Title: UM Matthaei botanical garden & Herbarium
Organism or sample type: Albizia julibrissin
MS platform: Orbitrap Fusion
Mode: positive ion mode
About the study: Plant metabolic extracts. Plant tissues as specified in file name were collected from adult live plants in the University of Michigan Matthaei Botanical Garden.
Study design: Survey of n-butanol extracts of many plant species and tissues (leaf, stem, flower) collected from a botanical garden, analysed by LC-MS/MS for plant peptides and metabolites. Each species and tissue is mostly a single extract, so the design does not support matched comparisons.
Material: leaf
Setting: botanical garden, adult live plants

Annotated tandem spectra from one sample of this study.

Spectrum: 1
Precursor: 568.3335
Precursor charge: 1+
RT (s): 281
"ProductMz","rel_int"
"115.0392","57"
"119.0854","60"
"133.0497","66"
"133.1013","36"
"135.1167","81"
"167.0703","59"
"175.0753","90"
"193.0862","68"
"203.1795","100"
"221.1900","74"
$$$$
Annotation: Ion C26H50NO12+, likely [M+NH4]+ of C26H46O12; structure open.
Peak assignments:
  115.0392 C5H7O3+
  119.0854 C9H11+
  133.0497 C5H9O4+
  133.1013 C10H13+
  135.1167 C10H15+
  167.0703 C9H11O3+
  175.0753 C11H11O2+
  193.0862 C11H13O3+
  203.1795 C15H23+
  221.1900 C15H25O+

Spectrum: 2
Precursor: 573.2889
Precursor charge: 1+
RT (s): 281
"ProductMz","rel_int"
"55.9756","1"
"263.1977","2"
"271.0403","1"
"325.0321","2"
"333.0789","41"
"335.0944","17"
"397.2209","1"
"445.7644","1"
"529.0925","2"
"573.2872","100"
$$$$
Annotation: Ion C26H46NaO12+, likely [M+Na]+ of C26H46O12; structure open.
Peak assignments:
  263.1977 C15H28NaO2+
  333.0789 C11H18NaO10+
  335.0944 C11H20NaO10+
  573.2872 C26H46NaO12+ precursor

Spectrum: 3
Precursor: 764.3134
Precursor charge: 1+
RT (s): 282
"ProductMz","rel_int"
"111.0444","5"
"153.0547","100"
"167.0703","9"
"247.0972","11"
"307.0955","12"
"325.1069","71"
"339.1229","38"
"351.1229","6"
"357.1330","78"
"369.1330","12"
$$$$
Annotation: Ion C37H50NO16+, likely [M+NH4]+ of C37H46O16; structure open. Class: 2-arylbenzofuran flavonoids.
Ranked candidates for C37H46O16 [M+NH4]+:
  COc1cc(C(O)C(CO)Oc2c(OC)cc(C3Oc4c(OC)cc(C=CCO)cc4C3COC3OC(CO)C(O)C(O)C3O)cc2OC)ccc1O (0.12)
  COc1cc(C(O)C(CO)Oc2c(OC)cc(C3Oc4c(OC)cc(C=CCO)cc4C3CO)cc2OC)ccc1OC1OC(CO)C(O)C(O)C1O (in silico) (0.03)
  not listed (0.85)
Peak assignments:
  111.0444 C6H7O2+
  153.0547 C8H9O3+
  167.0703 C9H11O3+
  247.0972 C14H15O4+
  325.1069 C19H17O5+
  339.1229 C20H19O5+
  351.1229 C21H19O5+
  357.1330 C20H21O6+
  369.1330 C21H21O6+

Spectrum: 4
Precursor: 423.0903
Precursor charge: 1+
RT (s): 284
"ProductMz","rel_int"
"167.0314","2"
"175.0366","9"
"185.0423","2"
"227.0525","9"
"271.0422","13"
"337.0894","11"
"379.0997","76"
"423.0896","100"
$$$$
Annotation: Ion C17H20NaO11+, likely [M+Na]+ of C17H20O11; structure open. Class: Organooxygen compounds.
Ranked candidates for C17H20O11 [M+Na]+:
  COC(=O)c1ccccc1OC1OC(COC(=O)CC(=O)O)C(O)C(O)C1O (in silico) (0.21)
  not listed (0.79)
Peak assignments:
  175.0366 C8H8NaO3+
  227.0525 C8H12NaO6+
  271.0422 C9H12NaO8+
  337.0894 C14H18NaO8+ (C3H2O3 lost)
  379.0997 C16H20NaO9+ (CO2 lost)
  423.0896 C17H20NaO11+ precursor

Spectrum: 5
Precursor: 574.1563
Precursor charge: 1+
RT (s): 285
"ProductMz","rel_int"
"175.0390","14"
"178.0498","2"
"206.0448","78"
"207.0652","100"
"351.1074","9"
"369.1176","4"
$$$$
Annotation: Ion C27H28NO13+, likely [M+H]+ of C27H27NO13; structure open. Class: Organooxygen compounds.
Peak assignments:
  175.0390 C10H7O3+
  206.0448 C10H8NO4+
  207.0652 C11H11O4+
  351.1074 C17H19O8+
  369.1176 C17H21O9+

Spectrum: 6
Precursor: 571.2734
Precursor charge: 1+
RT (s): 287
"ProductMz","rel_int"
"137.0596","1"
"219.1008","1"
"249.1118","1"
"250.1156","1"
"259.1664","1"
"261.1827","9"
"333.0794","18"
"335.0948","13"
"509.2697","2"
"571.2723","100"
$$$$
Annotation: Ion C26H44NaO12+, likely [M+Na]+ of C26H44O12; structure open.
Peak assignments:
  137.0596 C8H9O2+
  219.1008 C11H16NaO3+
  249.1118 C14H17O4+
  259.1664 C15H24NaO2+
  261.1827 C15H26NaO2+
  333.0794 C11H18NaO10+
  335.0948 C11H20NaO10+
  571.2723 C26H44NaO12+ precursor

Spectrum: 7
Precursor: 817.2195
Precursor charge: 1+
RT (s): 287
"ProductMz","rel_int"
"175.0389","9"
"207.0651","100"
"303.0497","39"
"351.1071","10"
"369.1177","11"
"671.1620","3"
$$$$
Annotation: Ion C38H41O20+, likely [M+H]+ of C38H40O20; structure open. Class: Flavonoids.
Ranked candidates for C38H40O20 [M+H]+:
  COc1cc(C=CC(=O)OC2C(Oc3c(-c4ccc(O)c(O)c4)oc4cc(O)cc(O)c4c3=O)OC(COC3OC(C)C(O)C(O)C3O)C(O)C2O)cc(OC)c1O (0.17)
  COc1cc(C=CC(=O)OCC2OC(Oc3c(-c4ccc(O)c(O)c4)oc4cc(O)cc(O)c4c3=O)C(OC3OC(C)C(O)C(O)C3O)C(O)C2O)cc(OC)c1O (in silico) (0.14)
  COc1cc(C=CC(=O)OCC2OC(OC3C(Oc4c(-c5ccc(O)c(O)c5)oc5cc(O)cc(O)c5c4=O)OC(C)C(O)C3O)C(O)C(O)C2O)cc(OC)c1O (in silico) (0.03)
  not listed (0.66)
Peak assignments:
  175.0389 C10H7O3+
  207.0651 C11H11O4+
  303.0497 C15H11O7+
  351.1071 C17H19O8+
  369.1177 C17H21O9+

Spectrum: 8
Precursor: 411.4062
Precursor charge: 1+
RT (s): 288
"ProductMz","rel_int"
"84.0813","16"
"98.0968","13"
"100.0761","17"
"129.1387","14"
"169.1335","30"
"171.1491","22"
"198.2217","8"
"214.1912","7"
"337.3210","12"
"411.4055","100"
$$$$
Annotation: Ion C24H51N4O+, likely [M+H]+ of C24H50N4O; structure open.
Ranked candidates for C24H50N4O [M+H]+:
  8-undecyl-1,5,9,13-tetrazacycloheptadecan-6-one, CCCCCCCCCCCC1CC(=O)NCCCNCCCCNCCCN1 (0.24)
  not listed (0.76)
Peak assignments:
  84.0813 C5H10N+
  98.0968 C6H12N+
  100.0761 C5H10NO+
  129.1387 C7H17N2+
  169.1335 C9H17N2O+
  171.1491 C9H19N2O+
  198.2217 C13H28N+
  214.1912 C11H24N3O+
  337.3210 C21H41N2O+ (C3H10N2 lost)
  411.4055 C24H51N4O+ precursor

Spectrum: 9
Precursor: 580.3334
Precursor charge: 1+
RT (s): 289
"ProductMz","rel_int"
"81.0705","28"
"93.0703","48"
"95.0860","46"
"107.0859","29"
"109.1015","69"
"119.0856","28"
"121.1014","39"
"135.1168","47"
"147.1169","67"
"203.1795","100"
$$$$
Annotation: Ion C27H50NO12+, likely [M+NH4]+ of C27H46O12; structure open. Class: Prenol lipids.
Peak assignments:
  81.0705 C6H9+
  93.0703 C7H9+
  95.0860 C7H11+
  107.0859 C8H11+
  109.1015 C8H13+
  119.0856 C9H11+
  121.1014 C9H13+
  135.1168 C10H15+
  147.1169 C11H15+
  203.1795 C15H23+

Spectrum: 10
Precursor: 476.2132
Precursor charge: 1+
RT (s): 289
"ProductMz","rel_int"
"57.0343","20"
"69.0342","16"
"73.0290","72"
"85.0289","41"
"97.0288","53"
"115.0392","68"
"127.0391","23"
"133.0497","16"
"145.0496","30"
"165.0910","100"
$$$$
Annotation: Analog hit: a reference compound | CC(C)=CCc1cc(OC2OC(COC3OCC(O)(CO)C3O)C(O)C(O)C2O)ccc1O | [M+NH4]+ | delta -14.0157 | -CH2. Likely C21H30O11, observed as [M+NH4]+. Treat the relationship as a lead only.
Peak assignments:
  57.0343 C3H5O+
  69.0342 C4H5O+
  73.0290 C3H5O2+
  85.0289 C4H5O2+
  97.0288 C5H5O2+
  115.0392 C5H7O3+
  127.0391 C6H7O3+
  133.0497 C5H9O4+
  145.0496 C6H9O4+
  165.0910 C10H13O2+

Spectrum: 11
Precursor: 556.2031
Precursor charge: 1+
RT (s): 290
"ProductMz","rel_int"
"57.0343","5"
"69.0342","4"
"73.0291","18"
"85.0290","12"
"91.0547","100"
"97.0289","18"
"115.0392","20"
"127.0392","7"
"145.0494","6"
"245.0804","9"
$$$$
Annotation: Ion C25H34NO13+, likely [M+NH4]+ of C25H30O13; structure open.
Ranked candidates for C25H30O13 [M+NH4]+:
  O=C(OCc1ccccc1)c1cc(O)ccc1OC1OC(COC2OCC(O)C(O)C2O)C(O)C(O)C1O (in silico) (0.08)
  O=C(OCc1ccccc1)c1c(O)cccc1OC1OC(COC2OCC(O)C(O)C2O)C(O)C(O)C1O (in silico) (0.05)
  O=C(OCc1ccccc1)c1ccc(OC2OC(COC3OCC(O)C(O)C3O)C(O)C(O)C2O)cc1O (0.04)
  not listed (0.83)
Peak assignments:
  57.0343 C3H5O+
  69.0342 C4H5O+
  73.0291 C3H5O2+
  85.0290 C4H5O2+
  91.0547 C7H7+
  97.0289 C5H5O2+
  115.0392 C5H7O3+
  127.0392 C6H7O3+
  145.0494 C6H9O4+
  245.0804 C14H13O4+

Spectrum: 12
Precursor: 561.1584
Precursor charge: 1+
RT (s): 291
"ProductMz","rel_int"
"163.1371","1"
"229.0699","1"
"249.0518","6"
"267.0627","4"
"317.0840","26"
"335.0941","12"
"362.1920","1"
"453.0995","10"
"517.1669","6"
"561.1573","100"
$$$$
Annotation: Ion C25H30NaO13+, likely [M+Na]+ of C25H30O13; structure open.
Ranked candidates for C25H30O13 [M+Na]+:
  O=C(OCc1ccccc1)c1c(O)cccc1OC1OC(COC2OCC(O)C(O)C2O)C(O)C(O)C1O (in silico) (0.15)
  O=C(OCc1ccccc1)c1c(O)cccc1OC1OC(COC2OCC(O)(CO)C2O)C(O)C(O)C1O (0.08)
  not listed (0.77)
Peak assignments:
  229.0699 C8H14NaO6+
  249.0518 C14H10NaO3+
  267.0627 C14H12NaO4+
  317.0840 C11H18NaO9+
  335.0941 C11H20NaO10+
  453.0995 C18H22NaO12+
  517.1669 C24H30NaO11+ (CO2 lost)
  561.1573 C25H30NaO13+ precursor

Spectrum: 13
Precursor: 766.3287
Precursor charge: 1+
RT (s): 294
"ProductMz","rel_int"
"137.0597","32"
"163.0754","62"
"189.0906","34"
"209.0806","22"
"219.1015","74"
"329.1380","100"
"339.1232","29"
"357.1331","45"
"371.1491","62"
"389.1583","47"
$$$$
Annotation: Ion C37H52NO16+, likely [M+NH4]+ of C37H48O16; structure open.
Peak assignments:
  137.0597 C8H9O2+
  163.0754 C10H11O2+
  189.0906 C12H13O2+
  209.0806 C11H13O4+
  219.1015 C13H15O3+
  329.1380 C19H21O5+
  339.1232 C20H19O5+
  357.1331 C20H21O6+
  371.1491 C21H23O6+

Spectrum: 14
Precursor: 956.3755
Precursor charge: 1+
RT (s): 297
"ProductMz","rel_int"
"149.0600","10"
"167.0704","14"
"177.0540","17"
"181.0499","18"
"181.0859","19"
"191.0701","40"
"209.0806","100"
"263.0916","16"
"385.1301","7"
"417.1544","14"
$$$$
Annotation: Ion C44H62NO22+, likely [M+NH4]+ of C44H58O22; structure open. Class: Lignan glycosides.
Peak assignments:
  149.0600 C9H9O2+
  167.0704 C9H11O3+
  181.0499 C9H9O4+
  181.0859 C10H13O3+
  191.0701 C11H11O3+
  209.0806 C11H13O4+
  263.0916 C14H15O5+
  385.1301 C21H21O7+
  417.1544 C22H25O8+

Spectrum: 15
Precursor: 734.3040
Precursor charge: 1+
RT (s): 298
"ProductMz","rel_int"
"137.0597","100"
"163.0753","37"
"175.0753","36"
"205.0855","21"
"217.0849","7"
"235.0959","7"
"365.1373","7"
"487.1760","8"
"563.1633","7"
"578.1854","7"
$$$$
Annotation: Ion C36H48NO15+, likely [M+NH4]+ of C36H44O15; structure open.
Peak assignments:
  137.0597 C8H9O2+
  163.0753 C10H11O2+
  175.0753 C11H11O2+
  205.0855 C12H13O3+
  235.0959 C13H15O4+
  365.1373 C22H21O5+
  578.1854 C27H32NO13+

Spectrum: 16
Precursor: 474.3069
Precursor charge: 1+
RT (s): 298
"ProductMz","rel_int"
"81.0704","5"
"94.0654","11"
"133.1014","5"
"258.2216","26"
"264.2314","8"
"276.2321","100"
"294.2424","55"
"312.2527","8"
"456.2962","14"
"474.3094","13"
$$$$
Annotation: Composition C24H44NO8+; not identified further.
Peak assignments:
  81.0704 C6H9+
  94.0654 C6H8N+
  133.1014 C10H13+
  258.2216 C18H28N+
  264.2314 C17H30NO+
  276.2321 C18H30NO+
  294.2424 C18H32NO2+
  312.2527 C18H34NO3+
  456.2962 C24H42NO7+ (H2O lost)
  474.3094 C24H44NO8+ precursor

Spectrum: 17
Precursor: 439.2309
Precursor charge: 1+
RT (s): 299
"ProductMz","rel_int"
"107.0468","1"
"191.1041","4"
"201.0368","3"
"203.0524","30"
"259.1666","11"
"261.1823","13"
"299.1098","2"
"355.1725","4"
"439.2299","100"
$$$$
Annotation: Ion C21H36NaO8+, likely [M+Na]+ of C21H36O8; structure open. Class: Prenol lipids.
Peak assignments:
  191.1041 C10H16NaO2+
  201.0368 C6H10NaO6+
  203.0524 C6H12NaO6+
  259.1666 C15H24NaO2+
  261.1823 C15H26NaO2+
  299.1098 C12H20NaO7+
  355.1725 C16H28NaO7+ (C5H8O lost)
  439.2299 C21H36NaO8+ precursor

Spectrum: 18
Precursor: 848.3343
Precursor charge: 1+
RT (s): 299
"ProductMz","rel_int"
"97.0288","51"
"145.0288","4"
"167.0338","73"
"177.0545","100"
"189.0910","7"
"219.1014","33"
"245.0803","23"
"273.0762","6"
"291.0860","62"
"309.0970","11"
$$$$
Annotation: Ion C41H54NO18+, likely [M+NH4]+ of C41H50O18; structure open. Class: Lignan glycosides.
Peak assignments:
  97.0288 C5H5O2+
  145.0288 C9H5O2+
  167.0338 C8H7O4+
  177.0545 C10H9O3+
  189.0910 C12H13O2+
  219.1014 C13H15O3+
  245.0803 C14H13O4+
  273.0762 C15H13O5+
  291.0860 C15H15O6+
  309.0970 C15H17O7+

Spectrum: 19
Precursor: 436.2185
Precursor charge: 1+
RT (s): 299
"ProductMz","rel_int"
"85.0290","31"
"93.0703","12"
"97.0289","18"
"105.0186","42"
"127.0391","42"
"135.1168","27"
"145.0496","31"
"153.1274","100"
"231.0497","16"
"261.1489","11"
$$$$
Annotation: Ion C19H34NO10+, likely [M+NH4]+ of C19H30O10; structure open.
Peak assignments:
  85.0290 C4H5O2+
  93.0703 C7H9+
  97.0289 C5H5O2+
  105.0186 C3H5O4+
  127.0391 C6H7O3+
  135.1168 C10H15+
  145.0496 C6H9O4+
  153.1274 C10H17O+
  231.0497 C9H11O7+
  261.1489 C16H21O3+

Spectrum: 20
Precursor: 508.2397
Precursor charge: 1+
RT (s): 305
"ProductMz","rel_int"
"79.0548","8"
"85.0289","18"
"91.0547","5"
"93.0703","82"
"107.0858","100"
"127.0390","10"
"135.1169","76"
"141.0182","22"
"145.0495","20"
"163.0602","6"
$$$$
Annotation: Ion C22H38NO12+, likely [M+NH4]+ of C22H34O12; structure open.
Peak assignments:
  79.0548 C6H7+
  85.0289 C4H5O2+
  91.0547 C7H7+
  93.0703 C7H9+
  107.0858 C8H11+
  127.0390 C6H7O3+
  135.1169 C10H15+
  141.0182 C6H5O4+
  145.0495 C6H9O4+
  163.0602 C6H11O5+
